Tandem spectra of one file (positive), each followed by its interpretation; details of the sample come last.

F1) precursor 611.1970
303.0849 : 100 C16H15O6+; 431.1381 : 13 C15H27O14+; 449.1436 : 13 C22H25O10+; 465.1440 : 12; 413.1258 : 11; 414.1297 : 10; 153.0163 : 8; 85.0283 : 7 C4H5O2+; 71.0501 : 7 C4H7O+; 129.0526 : 5; 177.0569 : 5; 195.0264 : 5; 147.0652 : 5; 147.0845 : 4; 429.1162 : 4; 447.1582 : 4; 263.0608 : 4 C6H15O11+; 285.0789 : 4
Annotation: Formula C28H34O15, ion [M+H]+. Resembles Hesperidin (COc1ccc(C2CC(=O)c3c(O)cc(OC4OC(COC5OC(C)C(O)C(O)C5O)C(O)C(O)C4O)cc3O2)cc1O) but not peak for peak; possibly an isomer. Alternative with the same formula: Neohesperidin (COc1ccc(C2CC(=O)c3c(O)cc(OC4OC(CO)C(O)C(O)C4OC4OC(C)C(O)C(O)C4O)cc3O2)cc1O). RT = 180 s

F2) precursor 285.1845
285.1847 : 100 C19H25O2+ (precursor); 243.1383 : 16 C16H19O2+ (loss of C3H6); 191.1073 : 15 C12H15O2+ (loss of C7H10); 229.1222 : 11 C15H17O2+ (loss of C4H8); 215.1058 : 4 C14H15O2+ (loss of C5H10); 173.0617 : 4; 227.1081 : 3; 185.0941 : 3; 201.0907 : 3 C13H13O2+ (loss of C6H12); 163.0747 : 3 C10H11O2+; 242.1280 : 3; 205.1184 : 2; 217.1249 : 2; 230.1219 : 2; 213.0946 : 2; 203.1064 : 2 C13H15O2+ (loss of C6H10); 199.0811 : 1; 225.1274 : 1 C16H17O+ (loss of C3H8O)
Annotation: The ion is C19H25O2+. Estimated probability 1.00. RT = 404 s.
Chance of each structure for C19H24O2 [M+H]+: 8% CC(C)C1=CC2=C(C(=O)C1=O)C1(C)CCCC(C)(C)C1=C2 | 4% CC(C)c1cc2c3c4c(oc3c1O)CCC(C)(C)C4CC2 | 88% other

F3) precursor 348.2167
285.1846 : 100 C19H25O2+ (loss of CH5NO2); 331.1889 : 84 C20H27O4+ (loss of NH3); 215.1068 : 39 C14H15O2+; 267.1726 : 32 C19H23O+ (loss of CH7NO3); 243.1364 : 20 C16H19O2+; 191.1069 : 18 C12H15O2+; 225.1250 : 18; 197.0918 : 16; 173.0624 : 14; 303.1906 : 11; 229.1214 : 8 C15H17O2+; 203.1069 : 6 C13H15O2+; 205.1191 : 6; 289.1436 : 5 C17H21O4+ (loss of C3H9N); 197.1340 : 5; 217.1185 : 5; 261.1092 : 5; 263.1272 : 4 C15H19O4+ (loss of C5H11N)
Annotation: The ion is C20H30NO4+. Estimated probability 1.00. RT = 332 s

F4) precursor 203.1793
203.1796 : 100 C15H23+ (precursor); 147.1172 : 18 C11H15+ (loss of C4H8); 161.1319 : 12 C12H17+ (loss of C3H6); 109.1023 : 10; 175.1472 : 9 C13H19+ (loss of C2H4); 105.0712 : 7; 121.1035 : 7; 133.1000 : 7 C10H13+ (loss of C5H10); 107.0859 : 6 C8H11+ (loss of C7H12); 95.0846 : 6 C7H11+; 119.0852 : 6 C9H11+ (loss of C6H12); 123.1171 : 5 C9H15+ (loss of C6H8); 93.0684 : 3; 91.0554 : 2; 175.1796 : 1; 103.0569 : 1; 135.1148 : 1; 161.1583 : 1
Annotation: The ion is C15H23+. Estimated probability 1.00. RT = 373 s

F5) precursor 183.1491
156.1388 : 100 C9H18NO+ (loss of HCN); 183.1488 : 88 C10H19N2O+ (precursor); 72.0808 : 50 C4H10N+; 159.9670 : 4; 141.9605 : 3
Annotation: Likely formula C10H18N2O ([M+H]+, ion C10H19N2O+). Estimated probability 0.99. RT = 190 s

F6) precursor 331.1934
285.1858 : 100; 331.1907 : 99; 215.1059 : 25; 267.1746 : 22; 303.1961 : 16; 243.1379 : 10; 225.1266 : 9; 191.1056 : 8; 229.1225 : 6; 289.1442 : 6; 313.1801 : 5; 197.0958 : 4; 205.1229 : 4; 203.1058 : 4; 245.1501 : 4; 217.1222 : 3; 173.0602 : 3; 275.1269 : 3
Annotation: No annotation. RT = 328 s

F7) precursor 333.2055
287.2010 : 100 C19H27O2+ (loss of CH2O2); 245.1528 : 58 C16H21O2+ (loss of C4H8O2); 163.0751 : 19 C10H11O2+; 175.0746 : 17 C11H11O2+; 149.0592 : 15 C9H9O2+; 191.1060 : 13 C12H15O2+; 217.1224 : 13 C14H17O2+; 205.1233 : 11 C13H17O2+; 165.0901 : 8 C10H13O2+; 189.0908 : 5; 214.1338 : 4; 227.1416 : 4; 333.2057 : 3 C20H29O4+ (precursor); 269.1865 : 3; 203.1067 : 3; 185.0950 : 3; 161.0585 : 2; 171.0791 : 2
Annotation: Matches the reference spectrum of Carnosic acid. Formula C20H28O4, ion [M+H]+, structure CC(C)c1cc2c(c(O)c1O)C1(C(=O)O)CCCC(C)(C)C1CC2. RT = 355 s

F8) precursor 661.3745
331.1893 : 100 C20H27O4+; 285.1841 : 56 C19H25O2+; 215.1045 : 18; 267.1754 : 16 C19H23O+; 225.1297 : 11; 229.1210 : 11 C15H17O2+; 313.1794 : 6 C20H25O3+; 197.0990 : 6; 332.1879 : 5; 205.1210 : 5 C13H17O2+; 257.1868 : 4; 253.1656 : 4; 217.1170 : 3; 245.1608 : 3; 286.1882 : 3; 331.3212 : 3; 103.0127 : 3; 201.0511 : 3
Annotation: The ion is C40H53O8+. Estimated probability 0.97. RT = 326 s

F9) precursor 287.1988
287.1992 : 100 C19H27O2+ (precursor); 191.1060 : 92 C12H15O2+ (loss of C7H12); 217.1207 : 80 C14H17O2+ (loss of C5H10); 245.1525 : 77 C16H21O2+ (loss of C3H6); 205.1220 : 76 C13H17O2+ (loss of C6H10); 163.0750 : 30 C10H11O2+; 149.0597 : 28 C9H9O2+; 175.0756 : 25 C11H11O2+; 189.0916 : 15 C12H13O2+ (loss of C7H14); 231.1373 : 12 C15H19O2+ (loss of C4H8); 203.1068 : 10 C13H15O2+ (loss of C6H12); 165.0911 : 10 C10H13O2+; 157.0630 : 9; 269.1887 : 7 C19H25O+ (loss of H2O); 214.1360 : 6; 227.1420 : 6 C16H19O+ (loss of C3H8O); 161.0599 : 4 C10H9O2+; 202.0961 : 4
Annotation: The ion is C19H27O2+. Likely class: Prenol lipids. May be an in-source fragment. Estimated probability 0.99. RT = 355 s

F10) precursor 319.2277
301.2166 : 100 C20H29O2+ (loss of H2O); 191.1062 : 86 C12H15O2+; 165.0906 : 60 C10H13O2+; 205.1231 : 42 C13H17O2+; 217.1212 : 20 C14H17O2+; 319.2283 : 18 C20H31O3+ (precursor); 97.1019 : 17 C7H13+; 259.1675 : 17 C17H23O2+ (loss of C3H8O); 245.1566 : 14; 219.1365 : 10 C14H19O2+; 203.1069 : 9 C13H15O2+; 163.0752 : 8 C10H11O2+; 149.0606 : 6 C9H9O2+; 231.1370 : 5 C15H19O2+ (loss of C5H12O); 167.1438 : 4 C11H19O+; 123.1163 : 4; 175.0774 : 3; 177.0892 : 3
Annotation: The ion is C20H31O3+. Likely class: Prenol lipids. Estimated probability 1.00. RT = 392 s

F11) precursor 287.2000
245.1520 : 100 C16H21O2+ (loss of C3H6); 287.1992 : 93 C19H27O2+ (precursor); 163.0735 : 71; 175.0761 : 47 C11H11O2+; 149.0587 : 46 C9H9O2+; 217.1212 : 42 C14H17O2+ (loss of C5H10); 165.0898 : 30 C10H13O2+; 189.0910 : 25 C12H13O2+ (loss of C7H14); 191.1071 : 22 C12H15O2+ (loss of C7H12); 205.1178 : 18; 214.1344 : 15 C15H18O+•; 157.0636 : 12 C11H9O+; 149.0915 : 11; 161.0591 : 10 C10H9O2+; 244.1462 : 7; 245.2005 : 7; 123.1180 : 6; 227.1402 : 6
Annotation: The ion is C19H27O2+. Likely class: Prenol lipids. Estimated probability 1.00. RT = 411 s

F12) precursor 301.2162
191.1068 : 100 C12H15O2+; 301.2166 : 89 C20H29O2+ (precursor); 205.1228 : 63 C13H17O2+ (loss of C7H12); 219.1370 : 33 C14H19O2+ (loss of C6H10); 97.1018 : 19 C7H13+; 231.1389 : 18 C15H19O2+ (loss of C5H10); 177.0913 : 8 C11H13O2+; 217.1209 : 7 C14H17O2+ (loss of C6H12); 203.1090 : 7; 259.1680 : 6 C17H23O2+ (loss of C3H6); 163.0732 : 5; 165.0904 : 4 C10H13O2+; 149.0591 : 4 C9H9O2+; 179.1044 : 3; 171.0819 : 3; 283.2018 : 3; 269.1848 : 3; 131.0497 : 3
Annotation: The ion is C20H29O2+. Estimated probability 1.00. RT = 373 s

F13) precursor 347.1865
347.1862 : 100 C20H27O5+ (precursor); 301.1805 : 63 C19H25O3+ (loss of CH2O2); 283.1659 : 15; 231.1023 : 11 C14H15O3+; 255.1741 : 9 C18H23O+ (loss of C2H4O4); 259.1314 : 8 C16H19O3+ (loss of C4H8O2); 207.1031 : 8; 319.1960 : 7; 258.1244 : 5; 305.1411 : 4; 241.1222 : 4 C16H17O2+; 221.1203 : 4; 217.0863 : 3 C13H13O3+; 329.1721 : 2; 165.0549 : 2 C9H9O3+; 219.1005 : 2 C13H15O3+; 189.0518 : 2; 227.1064 : 2 C15H15O2+
Annotation: Level 3: related to the [M+H]+ ion of carnosol, CC(C)c1cc2c(c(O)c1O)C13CCCC(C)(C)C1CC2OC3=O, with +O (+15.9949 Da). Ion C20H27O5+, neutral C20H26O5. Most simply an extra oxygen (hydroxylated or oxidized form), position undetermined. Treat the relationship as a lead only. RT = 350 s

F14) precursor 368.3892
368.3896 : 100 C24H50NO+ (precursor); 282.3170 : 14 C19H40N+ (loss of C5H10O); 144.1390 : 10 C8H18NO+; 324.1092 : 8
Annotation: The ion is C24H50NO+. Estimated probability 0.99. RT = 530 s.
Chance of each structure: 30% cethexonium, CCCCCCCCCCCCCCCC[N+](C)(C)C1CCCCC1O as [M]+ | 6% N-hexadecyloctanamide, CCCCCCCCCCCCCCCCNC(=O)CCCCCCC as [M+H]+ | 64% other

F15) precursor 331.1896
285.1846 : 100 C19H25O2+ (loss of CH2O2); 331.1878 : 69 C20H27O4+ (precursor); 267.1735 : 41 C19H23O+ (loss of CH2O2 + H2O); 215.1045 : 40; 303.1953 : 14 C19H27O3+ (loss of CO); 243.1386 : 13 C16H19O2+ (loss of C4H8O2); 197.0969 : 11 C14H13O+; 271.1337 : 9 C17H19O3+ (loss of C3H8O); 225.1294 : 9; 173.0575 : 9; 313.1808 : 9 C20H25O3+ (loss of H2O); 229.1209 : 9 C15H17O2+; 245.1546 : 7 C16H21O2+ (loss of C4H6O2); 289.1418 : 6 C17H21O4+ (loss of C3H6); 169.0996 : 5; 217.1220 : 5 C14H17O2+; 191.1005 : 5; 205.1222 : 4 C13H17O2+
Annotation: [M+H]+ of carnosol (C20H26O4); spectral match. CC(C)c1cc2c(c(O)c1O)C13CCCC(C)(C)C1CC2OC3=O. Belongs to Lipids and lipid-like molecules / Prenol lipids. RT = 484 s

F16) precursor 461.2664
335.2590 : 100 C21H35O3+; 183.0395 : 18; 261.2213 : 11 C18H29O+; 155.0072 : 11; 336.2563 : 11; 98.9849 : 7 H4O4P+; 164.0124 : 6; 127.0180 : 5; 162.1338 : 5
Annotation: Likely formula C23H41O7P ([M+H]+, ion C23H42O7P+). Likely class: Glycerophospholipids. Estimated probability 0.95. RT = 355 s.
Chance of each structure for C23H41O7P [M+H]+: 44% CCC=CCC=CCC=CCCCCCCCC(=O)OCC(O)COP(=O)(O)OCC | 4% CCC=CCC=CCC=CCCCCCCCC(=O)OC(CO)COP(=O)(O)OCC (in silico) | 52% other

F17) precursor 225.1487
225.1480 : 100 C13H21O3+ (precursor); 151.1119 : 76 C10H15O+ (loss of C3H6O2); 207.1386 : 54 C13H19O2+ (loss of H2O); 147.1187 : 54; 133.1016 : 51 C10H13+ (loss of C3H8O3); 193.1243 : 25; 175.1127 : 20 C12H15O+ (loss of CH6O2); 169.0859 : 14 C9H13O3+ (loss of C4H8); 105.0697 : 10 C8H9+; 131.0868 : 10; 109.1017 : 8 C8H13+; 151.0746 : 8 C9H11O2+ (loss of C4H10O); 93.0710 : 7; 107.0864 : 7 C8H11+; 109.0638 : 6 C7H9O+; 91.0549 : 4 C7H7+; 165.1225 : 4; 133.0629 : 3
Annotation: Likely formula C13H20O3 ([M+H]+, ion C13H21O3+). Estimated probability 0.92. RT = 285 s.
Chance of each structure for C13H20O3 [M+H]+: 42% Methyl jasmonate, CCC=CCC1C(=O)CCC1CC(=O)OC | 58% other

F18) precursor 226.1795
226.1791 : 100 C13H24NO2+ (precursor); 173.1314 : 71 C13H17+ (loss of 2 H2O + NH3); 209.1517 : 67; 95.0857 : 41 C7H11+; 191.1426 : 33 C13H19O+ (loss of H2O + NH3); 121.0997 : 19; 149.1313 : 17 C11H17+ (loss of C2H7NO2); 163.1477 : 17 C12H19+ (loss of CH5NO2); 208.1676 : 15; 81.0690 : 14 C6H9+; 97.0676 : 13; 109.1004 : 12 C8H13+; 105.0682 : 12; 147.1180 : 11; 131.0839 : 10; 93.0708 : 10 C7H9+; 107.0861 : 10 C8H11+; 135.1287 : 8
Annotation: The ion is C13H24NO2+. Estimated probability 1.00. RT = 451 s

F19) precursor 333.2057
287.2003 : 100 C19H27O2+ (loss of CH2O2); 245.1542 : 40 C16H21O2+ (loss of C4H8O2); 163.0760 : 14 C10H11O2+; 217.1215 : 13 C14H17O2+; 175.0734 : 11; 149.0560 : 9; 191.1049 : 7; 203.1067 : 4; 189.0938 : 2; 287.0934 : 2; 173.1021 : 2; 159.9041 : 2; 214.1305 : 2; 227.1426 : 2; 123.0415 : 2; 287.0361 : 2
Annotation: C20H28O4, [M+H]+: Carnosic acid or an isomer (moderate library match). CC(C)c1cc2c(c(O)c1O)C1(C(=O)O)CCCC(C)(C)C1CC2. RT = 525 s

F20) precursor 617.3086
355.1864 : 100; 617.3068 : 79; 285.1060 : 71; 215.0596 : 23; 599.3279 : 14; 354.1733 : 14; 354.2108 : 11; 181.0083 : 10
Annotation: Not annotated. RT = 386 s

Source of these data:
Sample origin: Rosmarinus officinalis
MS platform: Maxis II qTOF
Setting: plant zone 4
Method: Maxis II qTOF
Material: flower
Data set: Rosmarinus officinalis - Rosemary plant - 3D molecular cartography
